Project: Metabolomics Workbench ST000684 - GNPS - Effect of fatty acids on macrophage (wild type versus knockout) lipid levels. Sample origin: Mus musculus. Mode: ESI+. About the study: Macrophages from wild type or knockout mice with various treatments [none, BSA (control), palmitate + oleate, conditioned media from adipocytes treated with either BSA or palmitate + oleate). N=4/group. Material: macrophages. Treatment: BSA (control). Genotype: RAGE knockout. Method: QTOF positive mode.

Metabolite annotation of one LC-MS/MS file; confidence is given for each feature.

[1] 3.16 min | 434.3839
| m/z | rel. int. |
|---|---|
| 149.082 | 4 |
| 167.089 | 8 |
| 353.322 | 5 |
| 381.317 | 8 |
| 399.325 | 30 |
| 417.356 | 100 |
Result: No confident match or formula.

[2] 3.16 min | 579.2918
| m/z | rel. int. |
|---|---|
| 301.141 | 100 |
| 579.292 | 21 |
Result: The ion is C32H44NaO8+.

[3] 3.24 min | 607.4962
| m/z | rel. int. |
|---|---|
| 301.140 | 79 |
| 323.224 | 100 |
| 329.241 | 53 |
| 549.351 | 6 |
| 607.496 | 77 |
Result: Unknown.

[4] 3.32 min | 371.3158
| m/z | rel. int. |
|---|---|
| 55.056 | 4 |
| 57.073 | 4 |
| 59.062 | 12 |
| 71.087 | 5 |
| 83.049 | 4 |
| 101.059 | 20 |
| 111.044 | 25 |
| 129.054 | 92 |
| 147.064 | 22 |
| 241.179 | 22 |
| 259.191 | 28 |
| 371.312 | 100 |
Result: C22H43O4+; most likely C22H42O4 as [M+H]+. No structure assigned. Class: Fatty Acyls.
Peak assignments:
371.312 precursor
259.191 C14H27O4+ loss of C8H16
241.179 C14H25O3+ loss of C8H18O
147.064 C6H11O4+
129.054 C6H9O3+
111.044 C6H7O2+
101.059 C5H9O2+
83.049 C5H7O+
Candidates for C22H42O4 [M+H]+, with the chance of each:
Di(2-ethylhexyl) adipate, CCCCC(CC)COC(=O)CCCCC(=O)OCC(CC)CCCC, p=0.30
Dioctyl adipate, CCCCCCCCOC(=O)CCCCC(=O)OCCCCCCCC, p=0.12
bis(6-methylheptyl) hexanedioate, CC(C)CCCCCOC(=O)CCCCC(=O)OCCCCCC(C)C, p=0.04
not listed, p=0.54

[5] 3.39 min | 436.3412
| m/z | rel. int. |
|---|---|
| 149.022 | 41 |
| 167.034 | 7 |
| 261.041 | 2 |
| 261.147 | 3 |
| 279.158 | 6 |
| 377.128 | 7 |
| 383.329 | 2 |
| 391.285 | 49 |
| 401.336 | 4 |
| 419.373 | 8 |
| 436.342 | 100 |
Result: C26H46NO4+; most likely C26H42O4 as [M+NH4]+. No structure assigned. Class: Benzene and substituted derivatives.
Peak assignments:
436.342 precursor
391.285 C24H39O4+ loss of C2H7N
279.158 C16H23O4+ loss of C10H23N
167.034 C8H7O4+
149.022 C8H5O3+

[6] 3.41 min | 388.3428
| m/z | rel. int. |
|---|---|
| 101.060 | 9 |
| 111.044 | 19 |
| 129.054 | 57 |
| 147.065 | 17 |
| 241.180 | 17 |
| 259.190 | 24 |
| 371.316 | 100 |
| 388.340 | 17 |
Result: The ion is C22H46NO4+. Class: Fatty Acyls.
Peak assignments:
388.340 precursor
371.316 C22H43O4+ loss of NH3
259.190 C14H27O4+ loss of C8H19N
147.065 C6H11O4+
129.054 C6H9O3+
111.044 C6H7O2+
101.060 C5H9O2+

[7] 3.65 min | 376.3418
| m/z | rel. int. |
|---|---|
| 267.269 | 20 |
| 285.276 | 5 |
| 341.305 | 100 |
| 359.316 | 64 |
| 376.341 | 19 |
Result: C21H46NO4+; most likely C21H42O4 as [M+NH4]+. No structure assigned. Class: Glycerolipids.
Peak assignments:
376.341 precursor
359.316 C21H43O4+ loss of NH3
341.305 C21H41O3+ loss of H2O + NH3
285.276 C18H37O2+ loss of C3H9NO2
267.269 C18H35O+ loss of C3H11NO3

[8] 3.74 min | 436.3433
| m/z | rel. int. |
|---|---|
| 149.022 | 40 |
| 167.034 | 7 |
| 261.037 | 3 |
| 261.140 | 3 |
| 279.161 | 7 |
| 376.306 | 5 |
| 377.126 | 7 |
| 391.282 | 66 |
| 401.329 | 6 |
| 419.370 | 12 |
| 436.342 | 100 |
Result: No confident match or formula.

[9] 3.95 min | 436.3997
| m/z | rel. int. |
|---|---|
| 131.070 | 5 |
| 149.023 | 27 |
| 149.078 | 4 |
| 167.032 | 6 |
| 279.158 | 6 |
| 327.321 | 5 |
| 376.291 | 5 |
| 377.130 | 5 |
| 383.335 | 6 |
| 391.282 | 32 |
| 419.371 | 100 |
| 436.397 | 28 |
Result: C24H54NO5+; most likely C24H50O5 as [M+NH4]+. No structure assigned. Class: Glycerolipids.
Peak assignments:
436.397 precursor
419.371 C24H51O5+ loss of NH3
131.070 C6H11O3+
Candidates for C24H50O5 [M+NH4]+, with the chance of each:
CC(C)CCCCCCCCCCCCCCCOCC(O)COCC(O)CO, p=0.27
3-(2-hydroxy-3-octadecoxypropoxy)propane-1,2-diol, CCCCCCCCCCCCCCCCCCOCC(O)COCC(O)CO, p=0.26
CCCCCCC(C)CCCCCCCCCCOCC(O)COCC(O)CO, p=0.05
CC(C)CCCCCCCCCCCCCCCOC(CO)COCC(O)CO, p=0.04
2-[2-[2-(2-hexadecoxyethoxy)ethoxy]ethoxy]ethanol, CCCCCCCCCCCCCCCCOCCOCCOCCOCCO, p=0.03
not listed, p=0.35

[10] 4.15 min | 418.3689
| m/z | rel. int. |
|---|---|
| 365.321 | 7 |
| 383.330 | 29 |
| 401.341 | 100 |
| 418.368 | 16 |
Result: The ion is C27H48NO2+. Class: Steroids and steroid derivatives.
Peak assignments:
418.368 precursor
401.341 C27H45O2+ loss of NH3
383.330 C27H43O+ loss of H2O + NH3
365.321 C27H41+ loss of 2 H2O + NH3

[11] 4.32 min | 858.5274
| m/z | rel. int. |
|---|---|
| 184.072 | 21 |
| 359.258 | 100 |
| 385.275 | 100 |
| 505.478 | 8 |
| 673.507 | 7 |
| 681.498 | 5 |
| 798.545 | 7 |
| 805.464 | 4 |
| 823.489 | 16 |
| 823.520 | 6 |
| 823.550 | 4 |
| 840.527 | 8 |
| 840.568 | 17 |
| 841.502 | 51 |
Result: The ion is C48H77NO10P+. Class: Glycerophospholipids.
Peak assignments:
841.502 C48H74O10P+ loss of NH3
823.489 C48H72O9P+ loss of H2O + NH3
681.498 C43H70O4P+ loss of C5H7NO6
505.478 C37H61+
359.258 C23H35O3+
184.072 C5H15NO4P+

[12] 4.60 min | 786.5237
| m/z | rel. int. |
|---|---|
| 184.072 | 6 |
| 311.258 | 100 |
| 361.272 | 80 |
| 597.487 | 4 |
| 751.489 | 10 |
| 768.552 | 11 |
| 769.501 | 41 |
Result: C42H77NO10P+; most likely C42H73O10P as [M+NH4]+. No structure assigned. Class: Glycerophospholipids.
Peak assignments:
769.501 C42H74O10P+ loss of NH3
751.489 C42H72O9P+ loss of H2O + NH3
597.487 C39H65O4+ loss of C3H12NO6P
361.272 C23H37O3+
311.258 C19H35O3+
184.072 C5H15NO4P+

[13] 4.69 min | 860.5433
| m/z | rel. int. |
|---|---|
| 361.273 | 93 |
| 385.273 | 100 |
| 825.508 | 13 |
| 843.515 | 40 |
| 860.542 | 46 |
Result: Tentative composition C48H79NO10P+.
Peak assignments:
860.542 precursor
843.515 C48H76O10P+ loss of NH3
825.508 C48H74O9P+ loss of H2O + NH3
385.273 C25H37O3+
361.273 C23H37O3+

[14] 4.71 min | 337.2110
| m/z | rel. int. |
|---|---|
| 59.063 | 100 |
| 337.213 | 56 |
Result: Unknown.

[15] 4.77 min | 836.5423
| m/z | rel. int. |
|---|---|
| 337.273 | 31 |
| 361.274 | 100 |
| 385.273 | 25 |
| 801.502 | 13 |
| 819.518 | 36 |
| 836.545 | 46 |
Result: C46H79NO10P+; most likely C46H75O10P as [M+NH4]+. No structure assigned. Class: Glycerophospholipids.
Peak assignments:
836.545 precursor
819.518 C46H76O10P+ loss of NH3
801.502 C46H74O9P+ loss of H2O + NH3
385.273 C25H37O3+
361.274 C23H37O3+
337.273 C21H37O3+

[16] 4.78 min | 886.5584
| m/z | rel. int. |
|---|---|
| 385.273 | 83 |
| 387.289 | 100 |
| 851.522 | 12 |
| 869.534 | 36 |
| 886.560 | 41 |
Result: C50H81NO10P+; most likely C50H77O10P as [M+NH4]+. No structure assigned. Class: Glycerophospholipids.
Peak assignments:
886.560 precursor
869.534 C50H78O10P+ loss of NH3
851.522 C50H76O9P+ loss of H2O + NH3
387.289 C25H39O3+
385.273 C25H37O3+

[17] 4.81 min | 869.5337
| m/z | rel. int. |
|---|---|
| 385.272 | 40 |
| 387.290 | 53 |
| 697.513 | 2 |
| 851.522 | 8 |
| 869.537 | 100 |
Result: Unknown.

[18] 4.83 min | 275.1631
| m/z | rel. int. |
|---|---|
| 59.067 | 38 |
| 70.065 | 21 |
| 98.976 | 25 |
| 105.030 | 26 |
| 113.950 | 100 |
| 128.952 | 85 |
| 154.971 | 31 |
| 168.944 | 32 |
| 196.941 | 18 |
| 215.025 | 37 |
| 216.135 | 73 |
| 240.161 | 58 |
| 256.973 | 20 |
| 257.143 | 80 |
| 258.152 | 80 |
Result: Unassigned.

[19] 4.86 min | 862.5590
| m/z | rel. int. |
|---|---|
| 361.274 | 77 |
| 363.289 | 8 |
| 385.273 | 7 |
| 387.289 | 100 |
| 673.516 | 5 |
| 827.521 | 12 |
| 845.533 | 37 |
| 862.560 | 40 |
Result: C48H81NO10P+; most likely C48H77O10P as [M+NH4]+. No structure assigned. Class: Glycerophospholipids.
Peak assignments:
862.560 precursor
845.533 C48H78O10P+ loss of NH3
827.521 C48H76O9P+ loss of H2O + NH3
387.289 C25H39O3+
385.273 C25H37O3+
363.289 C23H39O3+
361.274 C23H37O3+

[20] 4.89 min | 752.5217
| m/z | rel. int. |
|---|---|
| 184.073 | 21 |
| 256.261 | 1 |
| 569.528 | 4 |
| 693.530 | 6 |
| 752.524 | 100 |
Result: Lipid: PC 34:5 (C42H74NO8P, [M+H]+).
Peak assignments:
752.524 precursor
569.528 C39H69O2+ loss of C3H6NO6P
256.261 C16H34NO+
184.073 C5H15NO4P+

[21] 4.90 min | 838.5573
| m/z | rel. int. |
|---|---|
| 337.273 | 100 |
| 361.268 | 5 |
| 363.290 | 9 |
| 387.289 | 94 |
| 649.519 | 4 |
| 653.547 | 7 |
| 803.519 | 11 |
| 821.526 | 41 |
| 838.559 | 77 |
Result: The ion is C46H81NO10P+. Class: Glycerophospholipids.
Peak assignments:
838.559 precursor
821.526 C46H78O10P+ loss of NH3
803.519 C46H76O9P+ loss of H2O + NH3
387.289 C25H39O3+
363.290 C23H39O3+
337.273 C21H37O3+

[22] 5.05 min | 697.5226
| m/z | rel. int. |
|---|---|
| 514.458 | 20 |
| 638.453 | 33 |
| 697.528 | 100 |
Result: [M+Na]+ of SM 32:1;O2, C37H75N2O6P.
Peak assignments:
697.528 precursor
638.453 C34H66NNaO6P+ loss of C3H9N

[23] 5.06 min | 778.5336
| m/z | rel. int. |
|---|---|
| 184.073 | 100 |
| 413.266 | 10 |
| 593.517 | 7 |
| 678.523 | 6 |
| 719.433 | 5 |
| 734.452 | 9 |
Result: Level 3: PC 36:6 | C44H76NO8P | [M+H]+.
Peak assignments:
678.523 C40H73NO5P+ loss of C4H4O3
184.073 C5H15NO4P+

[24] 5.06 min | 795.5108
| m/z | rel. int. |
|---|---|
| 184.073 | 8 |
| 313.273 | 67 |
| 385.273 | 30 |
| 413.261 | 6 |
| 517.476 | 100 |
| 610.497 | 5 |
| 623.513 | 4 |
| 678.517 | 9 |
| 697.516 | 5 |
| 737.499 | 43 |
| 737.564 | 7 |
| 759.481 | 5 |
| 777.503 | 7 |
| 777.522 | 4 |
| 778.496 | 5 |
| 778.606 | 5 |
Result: Tentative composition C44H76O10P+.
Peak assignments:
777.503 C44H74O9P+ loss of H2O
697.516 C40H74O7P+ loss of C4H2O3
623.513 C38H72O4P+ loss of C6H4O6
517.476 C38H61+
385.273 C25H37O3+
313.273 C19H37O3+

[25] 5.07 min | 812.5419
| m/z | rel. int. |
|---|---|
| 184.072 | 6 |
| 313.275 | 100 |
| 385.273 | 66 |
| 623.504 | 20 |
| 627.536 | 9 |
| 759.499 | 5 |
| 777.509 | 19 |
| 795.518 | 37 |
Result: The ion is C44H79NO10P+. Class: Glycerophospholipids.
Peak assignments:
795.518 C44H76O10P+ loss of NH3
627.536 C41H71O4+ loss of C3H8NO6P
385.273 C25H37O3+
184.072 C5H15NO4P+
